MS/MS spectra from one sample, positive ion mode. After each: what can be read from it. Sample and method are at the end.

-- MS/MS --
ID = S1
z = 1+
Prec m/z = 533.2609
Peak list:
85.0289: 5479 (C4H5O2+)
97.0289: 1560 (C5H5O2+)
127.0391: 2688 (C6H7O3+)
135.0805: 1281 (C9H11O+)
145.0495: 4412 (C6H9O4+)
165.1273: 2250 (C11H17O+)
191.1430: 10000 (C13H19O+)
193.1588: 1434 (C13H21O+)
209.1534: 1619 (C13H21O2+)
533.2595: 3037 (C25H41O12+ (precursor))
Interpretation: Ion formula C25H41O12+; adduct and structure open. Observed at 320 s.

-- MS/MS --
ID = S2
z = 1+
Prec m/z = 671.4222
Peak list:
81.0705: 2859 (C6H9+)
95.0859: 3464 (C7H11+)
109.1014: 3896 (C8H13+)
123.1167: 3367 (C9H15+)
137.1326: 4065 (C10H17+)
149.1326: 3589 (C11H17+)
275.2737: 3508 (C20H35+)
281.2834: 3154 (C19H37O+)
293.2838: 10000 (C20H37O+)
311.2948: 3154 (C20H39O2+)
Interpretation: Ion formula C32H63O14+; adduct and structure open. Observed at 321 s.

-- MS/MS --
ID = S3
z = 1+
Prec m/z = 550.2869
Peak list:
85.0289: 3262 (C4H5O2+)
97.0289: 746 (C5H5O2+)
127.0391: 1615 (C6H7O3+)
145.0495: 3279 (C6H9O4+)
165.1277: 1200 (C11H17O+)
191.1431: 6816 (C13H19O+)
193.1592: 1505 (C13H21O+)
209.1538: 1810 (C13H21O2+)
371.2066: 1167 (C19H31O7+ (loss of C6H13NO5))
533.2593: 10000 (C25H41O12+ (loss of NH3))
Interpretation: Ion C25H44NO12+, likely [M+NH4]+ of C25H40O12; structure open. Observed at 321 s.

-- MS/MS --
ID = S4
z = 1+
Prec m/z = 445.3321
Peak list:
69.0706: 1689 (C5H9+)
81.0709: 614 (C6H9+)
95.0863: 659 (C7H11+)
109.1014: 903 (C8H13+)
111.1171: 1281 (C8H15+)
139.1118: 1023 (C9H15O+)
151.0754: 10000 (C9H11O2+)
165.0918: 623 (C10H13O2+)
191.1071: 696 (C12H15O2+)
295.2632: 2028 (C19H35O2+ (loss of C9H10O2))
Interpretation: Ion formula C28H45O4+; adduct and structure open. Observed at 321 s.

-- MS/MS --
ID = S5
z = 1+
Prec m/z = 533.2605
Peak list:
85.0289: 4695 (C4H5O2+)
97.0288: 1320 (C5H5O2+)
127.0392: 2053 (C6H7O3+)
135.0805: 1064 (C9H11O+)
145.0495: 4058 (C6H9O4+)
165.1275: 1824 (C11H17O+)
191.1429: 10000 (C13H19O+)
193.1586: 1713 (C13H21O+)
209.1538: 1440 (C13H21O2+)
533.2593: 2722 (C25H41O12+ (precursor))
Interpretation: Ion formula C25H41O12+; adduct and structure open. Observed at 322 s.

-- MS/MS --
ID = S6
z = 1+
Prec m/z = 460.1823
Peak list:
85.0289: 4141 (C4H5O2+)
97.0288: 1302 (C5H5O2+)
105.0186: 2443 (C3H5O4+)
109.0287: 1772 (C6H5O2+)
127.0391: 5186 (C6H7O3+)
145.0495: 2756 (C6H9O4+)
159.0287: 1752 (C6H7O5+)
163.0753: 1823 (C10H11O2+)
195.1016: 10000 (C11H15O3+)
231.0498: 1371 (C9H11O7+)
Interpretation: Ion C20H30NO11+, likely [M+NH4]+ of C20H26O11; structure open. Observed at 324 s.
Structure candidates for C20H26O11 [M+NH4]+, most likely first: C=CCc1cc(OC)c(OC2OC(COC(=O)CC(=O)O)C(O)C(O)C2O)c(OC)c1 (in silico) (11%); something else (89%)

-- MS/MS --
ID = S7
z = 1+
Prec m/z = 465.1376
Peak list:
216.0756: 698 (C11H13NaO3+•)
217.0835: 1816 (C11H14NaO3+)
227.0526: 505 (C8H12NaO6+)
271.0427: 554 (C9H12NaO8+ (loss of C11H14O3))
379.1364: 991 (C17H24NaO8+ (loss of C3H2O3))
403.1360: 177
421.1466: 5796 (C19H26NaO9+ (loss of CO2))
465.1367: 10000 (C20H26NaO11+ (precursor))
Interpretation: Ion C20H26NaO11+, likely [M+Na]+ of C20H26O11; structure open. Observed at 324 s.
Structure candidates for C20H26O11 [M+Na]+, most likely first: CC=Cc1cc(OC)c(OC2OC(COC(=O)CC(=O)O)C(O)C(O)C2O)c(OC)c1 (in silico) (18%); something else (82%)

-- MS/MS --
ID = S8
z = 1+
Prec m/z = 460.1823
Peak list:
85.0289: 3154 (C4H5O2+)
97.0291: 978 (C5H5O2+)
105.0187: 2465 (C3H5O4+)
109.0287: 1908 (C6H5O2+)
127.0392: 4561 (C6H7O3+)
145.0495: 3042 (C6H9O4+)
159.0291: 1257 (C6H7O5+)
163.0751: 1587 (C10H11O2+)
165.0910: 2783 (C10H13O2+)
195.1015: 10000 (C11H15O3+)
Interpretation: Ion C20H30NO11+, likely [M+NH4]+ of C20H26O11; structure open. Observed at 325 s.
Structure candidates for C20H26O11 [M+NH4]+, most likely first: C=CCc1cc(OC)c(OC2OC(COC(=O)CC(=O)O)C(O)C(O)C2O)c(OC)c1 (in silico) (11%); something else (89%)

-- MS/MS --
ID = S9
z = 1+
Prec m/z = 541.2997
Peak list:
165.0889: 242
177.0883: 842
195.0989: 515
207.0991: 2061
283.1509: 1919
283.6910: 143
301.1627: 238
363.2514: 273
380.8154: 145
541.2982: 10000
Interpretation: No annotation. Observed at 326 s.

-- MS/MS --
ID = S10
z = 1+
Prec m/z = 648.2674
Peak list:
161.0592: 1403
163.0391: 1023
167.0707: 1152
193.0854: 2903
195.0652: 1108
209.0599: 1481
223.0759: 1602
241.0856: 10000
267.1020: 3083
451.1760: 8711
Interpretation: No annotation. Observed at 329 s.

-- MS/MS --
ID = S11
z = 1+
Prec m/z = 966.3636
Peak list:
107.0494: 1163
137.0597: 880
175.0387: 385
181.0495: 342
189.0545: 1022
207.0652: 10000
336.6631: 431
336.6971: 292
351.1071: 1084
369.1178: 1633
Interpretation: No confident match or formula. Observed at 332 s.

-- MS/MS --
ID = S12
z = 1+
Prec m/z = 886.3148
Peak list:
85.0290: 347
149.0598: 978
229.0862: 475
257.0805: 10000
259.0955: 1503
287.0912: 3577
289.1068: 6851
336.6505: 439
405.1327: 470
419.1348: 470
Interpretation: Not annotated. Observed at 342 s.

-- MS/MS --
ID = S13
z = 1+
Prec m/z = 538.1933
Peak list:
85.0291: 551 (C4H5O2+)
137.0602: 511 (C8H9O2+)
241.0869: 739 (C15H13O3+)
273.1120: 10000 (C16H17O4+)
283.0988: 679
297.1125: 2930 (C18H17O4+)
315.1214: 442 (C18H19O5+)
339.1227: 1221 (C20H19O5+ (loss of C5H13NO7))
363.1247: 634 (C22H19O5+ (loss of C3H13NO7))
381.1334: 481 (C22H21O6+ (loss of C3H11NO6))
Interpretation: Ion C25H32NO12+, likely [M+NH4]+ of C25H28O12; structure open. Observed at 343 s.

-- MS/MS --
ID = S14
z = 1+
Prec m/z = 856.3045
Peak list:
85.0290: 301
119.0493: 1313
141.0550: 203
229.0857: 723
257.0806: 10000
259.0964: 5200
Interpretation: No confident match or formula. Observed at 346 s.

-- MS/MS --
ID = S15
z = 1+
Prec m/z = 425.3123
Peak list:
57.0343: 754 (C3H5O+)
59.0499: 10000 (C3H7O+)
115.0758: 345 (C6H11O2+)
117.0911: 4846 (C6H13O2+)
158.9204: 206
175.1326: 1299 (C9H19O3+)
336.7738: 449
336.8105: 237
366.8311: 222
Interpretation: C21H44O8, seen as [M+H]+. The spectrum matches PPG (7), CC(O)COC(C)COC(C)COC(C)COC(C)COC(C)COC(C)CO (MSI level 2). Class: Organic oxygen compounds > Organooxygen compounds. Observed at 369 s.

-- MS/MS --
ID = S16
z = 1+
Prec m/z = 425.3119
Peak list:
57.0343: 869 (C3H5O+)
59.0499: 10000 (C3H7O+)
117.0913: 4910 (C6H13O2+)
175.1328: 1232 (C9H19O3+)
Interpretation: Level 2: PPG (7) | C21H44O8 | [M+H]+ | C(OC(C)COC(C)COC(C)COC(C)CO)C(C)OCC(C)OCC(C)O. Belongs to Organic oxygen compounds > Organooxygen compounds. Observed at 370 s.

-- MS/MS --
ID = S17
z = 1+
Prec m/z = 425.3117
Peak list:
57.0343: 652 (C3H5O+)
59.0499: 10000 (C3H7O+)
99.0807: 327 (C6H11O+)
101.0965: 267
115.0758: 257 (C6H11O2+)
117.0912: 4824 (C6H13O2+)
175.1328: 1045 (C9H19O3+)
Interpretation: Neutral formula C21H44O8 ([M+H]+); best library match PPG (7), SMILES CC(O)COC(C)COC(C)COC(C)COC(C)COC(C)COC(C)CO. Belongs to Organic oxygen compounds > Organooxygen compounds. Observed at 371 s.

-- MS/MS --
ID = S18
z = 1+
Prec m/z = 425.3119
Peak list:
57.0343: 727 (C3H5O+)
59.0499: 10000 (C3H7O+)
99.0809: 253 (C6H11O+)
101.0965: 315
115.0758: 451 (C6H11O2+)
117.0912: 4397 (C6H13O2+)
175.1328: 1049 (C9H19O3+)
233.1758: 207 (C12H25O4+ (loss of C9H20O4))
Interpretation: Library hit: PPG (7); C21H44O8; [M+H]+; CC(O)COC(C)COC(C)COC(C)COC(C)COC(C)COC(C)CO. (Organic oxygen compounds > Organooxygen compounds). Observed at 373 s.

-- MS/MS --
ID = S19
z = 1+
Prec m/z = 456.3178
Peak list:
59.0499: 3804 (C3H7O+)
103.0759: 767 (C5H11O2+)
115.0759: 338
117.0913: 1078 (C6H13O2+)
131.0704: 10000 (C6H11O3+)
173.1327: 279
175.1328: 508 (C9H19O3+)
189.1127: 331
336.7257: 254
336.7608: 408
Interpretation: Ion C21H46NO9+, likely [M+NH4]+ of C21H42O9; structure open. Class: Organooxygen compounds. Observed at 373 s.
Structure candidates for C21H42O9 [M+NH4]+, most likely first: CC(O)COC(C)COC(C)COC(C)COC(C)COC(C)COC(C)C(=O)O (in silico) (15%); CC(O)COC(C)COC(C)COC(C)COC(C)COC(C)COCCC(=O)O (5%); something else (80%)

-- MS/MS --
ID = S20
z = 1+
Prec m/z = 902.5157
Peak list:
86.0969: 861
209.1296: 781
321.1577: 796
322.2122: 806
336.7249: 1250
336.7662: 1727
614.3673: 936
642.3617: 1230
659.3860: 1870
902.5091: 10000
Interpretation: Unassigned. Observed at 374 s.

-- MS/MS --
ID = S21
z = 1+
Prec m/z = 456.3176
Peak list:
59.0499: 3594 (C3H7O+)
103.0758: 1047 (C5H11O2+)
115.0758: 221
117.0912: 855 (C6H13O2+)
131.0704: 10000 (C6H11O3+)
175.1330: 415 (C9H19O3+)
189.1118: 587 (C9H17O4+)
Interpretation: Ion C21H46NO9+, likely [M+NH4]+ of C21H42O9; structure open. Class: Organooxygen compounds. Observed at 376 s.
Structure candidates for C21H42O9 [M+NH4]+, most likely first: CC(O)COC(C)COC(C)COC(C)COC(C)COC(C)COC(C)C(=O)O (in silico) (15%); CC(O)COC(C)COC(C)COC(C)COC(C)COC(C)COCCC(=O)O (5%); something else (80%)

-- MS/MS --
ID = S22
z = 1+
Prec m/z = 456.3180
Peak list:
59.0499: 3728 (C3H7O+)
103.0757: 1080 (C5H11O2+)
115.0756: 213
117.0913: 843 (C6H13O2+)
131.0704: 10000 (C6H11O3+)
175.1329: 313
189.1120: 548 (C9H17O4+)
439.2908: 260
Interpretation: Ion C21H46NO9+, likely [M+NH4]+ of C21H42O9; structure open. Class: Organooxygen compounds. Observed at 376 s.
Structure candidates for C21H42O9 [M+NH4]+, most likely first: CC(O)COC(C)COC(C)COC(C)COC(C)COC(C)COC(C)C(=O)O (in silico) (15%); CC(O)COC(C)COC(C)COC(C)COC(C)COC(C)COCCC(=O)O (5%); something else (80%)

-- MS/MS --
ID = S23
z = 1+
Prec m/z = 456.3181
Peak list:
59.0499: 3875 (C3H7O+)
103.0757: 1009 (C5H11O2+)
115.0758: 231
117.0913: 712 (C6H13O2+)
131.0704: 10000 (C6H11O3+)
175.1328: 327
189.1121: 514 (C9H17O4+)
439.2877: 209
Interpretation: Ion C21H46NO9+, likely [M+NH4]+ of C21H42O9; structure open. Class: Organooxygen compounds. Observed at 377 s.
Structure candidates for C21H42O9 [M+NH4]+, most likely first: CC(O)COC(C)COC(C)COC(C)COC(C)COC(C)COC(C)C(=O)O (in silico) (15%); CC(O)COC(C)COC(C)COC(C)COC(C)COC(C)COCCC(=O)O (5%); something else (80%)

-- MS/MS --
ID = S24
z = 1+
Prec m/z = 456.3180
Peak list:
59.0499: 4050 (C3H7O+)
103.0757: 1315 (C5H11O2+)
115.0755: 258
117.0911: 907 (C6H13O2+)
131.0703: 10000 (C6H11O3+)
175.1329: 373
189.1121: 493 (C9H17O4+)
439.2906: 276
Interpretation: Ion C21H46NO9+, likely [M+NH4]+ of C21H42O9; structure open. Class: Organooxygen compounds. Observed at 379 s.
Structure candidates for C21H42O9 [M+NH4]+, most likely first: CC(O)COC(C)COC(C)COC(C)COC(C)COC(C)COC(C)C(=O)O (in silico) (15%); CC(O)COC(C)COC(C)COC(C)COC(C)COC(C)COCCC(=O)O (5%); something else (80%)

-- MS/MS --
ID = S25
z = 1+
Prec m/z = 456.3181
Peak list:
59.0499: 4316 (C3H7O+)
103.0757: 1263 (C5H11O2+)
115.0754: 281
117.0911: 619 (C6H13O2+)
131.0704: 10000 (C6H11O3+)
175.1332: 268
189.1121: 520 (C9H17O4+)
Interpretation: Ion C21H46NO9+, likely [M+NH4]+ of C21H42O9; structure open. Class: Organooxygen compounds. Observed at 380 s.
Structure candidates for C21H42O9 [M+NH4]+, most likely first: CC(O)COC(C)COC(C)COC(C)COC(C)COC(C)COC(C)C(=O)O (in silico) (15%); CC(O)COC(C)COC(C)COC(C)COC(C)COC(C)COCCC(=O)O (5%); something else (80%)

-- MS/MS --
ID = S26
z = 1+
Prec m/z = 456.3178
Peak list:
59.0499: 3816 (C3H7O+)
103.0758: 1443 (C5H11O2+)
115.0754: 359
117.0913: 800 (C6H13O2+)
131.0704: 10000 (C6H11O3+)
175.1331: 293
189.1122: 454 (C9H17O4+)
439.2905: 210
Interpretation: Ion C21H46NO9+, likely [M+NH4]+ of C21H42O9; structure open. Class: Organooxygen compounds. Observed at 380 s.
Structure candidates for C21H42O9 [M+NH4]+, most likely first: CC(O)COC(C)COC(C)COC(C)COC(C)COC(C)COC(C)C(=O)O (in silico) (15%); CC(O)COC(C)COC(C)COC(C)COC(C)COC(C)COCCC(=O)O (5%); something else (80%)

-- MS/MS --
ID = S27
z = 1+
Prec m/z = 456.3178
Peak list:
59.0499: 4839 (C3H7O+)
103.0756: 1398 (C5H11O2+)
115.0755: 357
117.0913: 877 (C6H13O2+)
131.0703: 10000 (C6H11O3+)
175.1328: 331
189.1122: 625 (C9H17O4+)
415.2158: 279
439.2928: 201
Interpretation: Ion C21H46NO9+, likely [M+NH4]+ of C21H42O9; structure open. Class: Organooxygen compounds. Observed at 381 s.
Structure candidates for C21H42O9 [M+NH4]+, most likely first: CC(O)COC(C)COC(C)COC(C)COC(C)COC(C)COC(C)C(=O)O (in silico) (15%); CC(O)COC(C)COC(C)COC(C)COC(C)COC(C)COCCC(=O)O (5%); something else (80%)

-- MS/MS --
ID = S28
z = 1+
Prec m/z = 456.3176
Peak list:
57.0344: 286
59.0499: 4363 (C3H7O+)
103.0758: 1600 (C5H11O2+)
115.0758: 534 (C6H11O2+)
117.0913: 866 (C6H13O2+)
131.0703: 10000 (C6H11O3+)
175.1331: 402 (C9H19O3+)
189.1121: 577 (C9H17O4+)
415.2167: 657
Interpretation: Ion C21H46NO9+, likely [M+NH4]+ of C21H42O9; structure open. Class: Organooxygen compounds. Observed at 382 s.
Structure candidates for C21H42O9 [M+NH4]+, most likely first: CC(O)COC(C)COC(C)COC(C)COC(C)COC(C)COC(C)C(=O)O (in silico) (15%); CC(O)COC(C)COC(C)COC(C)COC(C)COC(C)COCCC(=O)O (5%); something else (80%)

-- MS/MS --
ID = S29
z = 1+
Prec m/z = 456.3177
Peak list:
59.0499: 4968 (C3H7O+)
103.0757: 1438 (C5H11O2+)
115.0758: 660 (C6H11O2+)
117.0915: 1049 (C6H13O2+)
131.0703: 10000 (C6H11O3+)
175.1329: 530 (C9H19O3+)
189.1124: 666 (C9H17O4+)
247.1538: 250
336.6744: 375
426.0515: 252
Interpretation: Ion C21H46NO9+, likely [M+NH4]+ of C21H42O9; structure open. Class: Organooxygen compounds. Observed at 383 s.
Structure candidates for C21H42O9 [M+NH4]+, most likely first: CC(O)COC(C)COC(C)COC(C)COC(C)COC(C)COC(C)C(=O)O (in silico) (15%); CC(O)COC(C)COC(C)COC(C)COC(C)COC(C)COCCC(=O)O (5%); something else (80%)

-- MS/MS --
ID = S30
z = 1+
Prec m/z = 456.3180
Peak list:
59.0499: 5215 (C3H7O+)
91.0448: 338
103.0759: 1168 (C5H11O2+)
115.0756: 1375 (C6H11O2+)
117.0909: 937 (C6H13O2+)
131.0703: 10000 (C6H11O3+)
189.1115: 891 (C9H17O4+)
251.1857: 605 (C12H27O5+)
336.7166: 1272
360.8213: 505
Interpretation: Ion C21H46NO9+, likely [M+NH4]+ of C21H42O9; structure open. Class: Organooxygen compounds. Observed at 384 s.
Structure candidates for C21H42O9 [M+NH4]+, most likely first: CC(O)COC(C)COC(C)COC(C)COC(C)COC(C)COC(C)C(=O)O (in silico) (15%); CC(O)COC(C)COC(C)COC(C)COC(C)COC(C)COCCC(=O)O (5%); something else (80%)

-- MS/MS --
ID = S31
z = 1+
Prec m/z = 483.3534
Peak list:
57.0342: 568 (C3H5O+)
59.0499: 10000 (C3H7O+)
99.0812: 252 (C6H11O+)
115.0754: 359 (C6H11O2+)
117.0912: 3701 (C6H13O2+)
175.1326: 1140 (C9H19O3+)
311.2589: 267
336.7093: 346
336.7453: 397
336.8038: 244
Interpretation: [M+H]+ of PPG (8) (C24H50O9); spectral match. CC(O)COC(C)COC(C)COC(C)COC(C)COC(C)COC(C)COC(C)CO. Compound class: Organic oxygen compounds / Organooxygen compounds. Observed at 399 s.

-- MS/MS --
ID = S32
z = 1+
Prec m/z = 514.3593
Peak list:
59.0499: 4028 (C3H7O+)
103.0756: 781 (C5H11O2+)
115.0759: 297
117.0912: 1287 (C6H13O2+)
131.0704: 10000 (C6H11O3+)
175.1331: 583 (C9H19O3+)
189.1120: 564 (C9H17O4+)
Interpretation: Ion C24H52NO10+, likely [M+NH4]+ of C24H48O10; structure open. Observed at 399 s.
Structure candidates for C24H48O10 [M+NH4]+, most likely first: CC(O)COC(C)COC(C)COC(C)COC(C)COC(C)COC(C)COC(C)C(=O)O (in silico) (16%); CC(O)COC(C)COC(C)COC(C)C(=O)OC(C)COC(C)COC(C)COC(C)CO (8%); CC(O)COC(C)COC(C)COC(C)COC(C)COC(C)COC(C)COCCC(=O)O (4%); something else (72%)

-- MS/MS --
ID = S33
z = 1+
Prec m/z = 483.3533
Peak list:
57.0344: 736 (C3H5O+)
59.0499: 10000 (C3H7O+)
99.0814: 352 (C6H11O+)
115.0761: 488 (C6H11O2+)
117.0912: 4893 (C6H13O2+)
175.1327: 1432 (C9H19O3+)
233.1763: 345
277.9631: 372
336.7233: 717
336.7598: 471
Interpretation: [M+H]+ of PPG (8) (C24H50O9); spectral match. CC(O)COC(C)COC(C)COC(C)COC(C)COC(C)COC(C)COC(C)CO Regioisomers cannot be ruled out by MS2. Class: Organic oxygen compounds / Organooxygen compounds. Observed at 401 s.

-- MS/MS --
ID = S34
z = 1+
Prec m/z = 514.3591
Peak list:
59.0499: 3521 (C3H7O+)
103.0757: 1069 (C5H11O2+)
117.0913: 884 (C6H13O2+)
131.0704: 10000 (C6H11O3+)
175.1328: 400
189.1124: 509 (C9H17O4+)
Interpretation: Ion C24H52NO10+, likely [M+NH4]+ of C24H48O10; structure open. Observed at 403 s.
Structure candidates for C24H48O10 [M+NH4]+, most likely first: CC(O)COC(C)COC(C)COC(C)COC(C)COC(C)COC(C)COC(C)C(=O)O (in silico) (16%); CC(O)COC(C)COC(C)COC(C)C(=O)OC(C)COC(C)COC(C)COC(C)CO (8%); CC(O)COC(C)COC(C)COC(C)COC(C)COC(C)COC(C)COCCC(=O)O (4%); something else (72%)

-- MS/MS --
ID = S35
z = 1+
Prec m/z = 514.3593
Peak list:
59.0499: 4229 (C3H7O+)
103.0758: 1157 (C5H11O2+)
117.0913: 851 (C6H13O2+)
131.0704: 10000 (C6H11O3+)
175.1330: 293
189.1120: 544 (C9H17O4+)
Interpretation: Ion C24H52NO10+, likely [M+NH4]+ of C24H48O10; structure open. Observed at 404 s.
Structure candidates for C24H48O10 [M+NH4]+, most likely first: CC(O)COC(C)COC(C)COC(C)COC(C)COC(C)COC(C)COC(C)C(=O)O (in silico) (16%); CC(O)COC(C)COC(C)COC(C)C(=O)OC(C)COC(C)COC(C)COC(C)CO (8%); CC(O)COC(C)COC(C)COC(C)COC(C)COC(C)COC(C)COCCC(=O)O (4%); something else (72%)

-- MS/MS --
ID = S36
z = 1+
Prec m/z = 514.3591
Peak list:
59.0499: 4163 (C3H7O+)
103.0757: 1090 (C5H11O2+)
117.0912: 887 (C6H13O2+)
131.0704: 10000 (C6H11O3+)
175.1330: 320
189.1122: 506 (C9H17O4+)
Interpretation: Ion C24H52NO10+, likely [M+NH4]+ of C24H48O10; structure open. Observed at 404 s.
Structure candidates for C24H48O10 [M+NH4]+, most likely first: CC(O)COC(C)COC(C)COC(C)COC(C)COC(C)COC(C)COC(C)C(=O)O (in silico) (16%); CC(O)COC(C)COC(C)COC(C)C(=O)OC(C)COC(C)COC(C)COC(C)CO (8%); CC(O)COC(C)COC(C)COC(C)COC(C)COC(C)COC(C)COCCC(=O)O (4%); something else (72%)

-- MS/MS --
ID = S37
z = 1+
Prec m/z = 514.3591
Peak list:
59.0499: 4333 (C3H7O+)
103.0757: 1311 (C5H11O2+)
117.0912: 870 (C6H13O2+)
131.0704: 10000 (C6H11O3+)
175.1325: 343
189.1121: 499 (C9H17O4+)
Interpretation: Ion C24H52NO10+, likely [M+NH4]+ of C24H48O10; structure open. Observed at 405 s.
Structure candidates for C24H48O10 [M+NH4]+, most likely first: CC(O)COC(C)COC(C)COC(C)COC(C)COC(C)COC(C)COC(C)C(=O)O (in silico) (16%); CC(O)COC(C)COC(C)COC(C)C(=O)OC(C)COC(C)COC(C)COC(C)CO (8%); CC(O)COC(C)COC(C)COC(C)COC(C)COC(C)COC(C)COCCC(=O)O (4%); something else (72%)

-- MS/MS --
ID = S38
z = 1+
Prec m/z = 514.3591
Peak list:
59.0499: 3904 (C3H7O+)
103.0757: 1320 (C5H11O2+)
115.0759: 214
117.0912: 746 (C6H13O2+)
131.0704: 10000 (C6H11O3+)
175.1331: 283
189.1123: 481 (C9H17O4+)
Interpretation: Ion C24H52NO10+, likely [M+NH4]+ of C24H48O10; structure open. Observed at 406 s.
Structure candidates for C24H48O10 [M+NH4]+, most likely first: CC(O)COC(C)COC(C)COC(C)COC(C)COC(C)COC(C)COC(C)C(=O)O (in silico) (16%); CC(O)COC(C)COC(C)COC(C)C(=O)OC(C)COC(C)COC(C)COC(C)CO (8%); CC(O)COC(C)COC(C)COC(C)COC(C)COC(C)COC(C)COCCC(=O)O (4%); something else (72%)

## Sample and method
Sample origin: Vanilla planifolia
MS platform: Orbitrap Fusion
Run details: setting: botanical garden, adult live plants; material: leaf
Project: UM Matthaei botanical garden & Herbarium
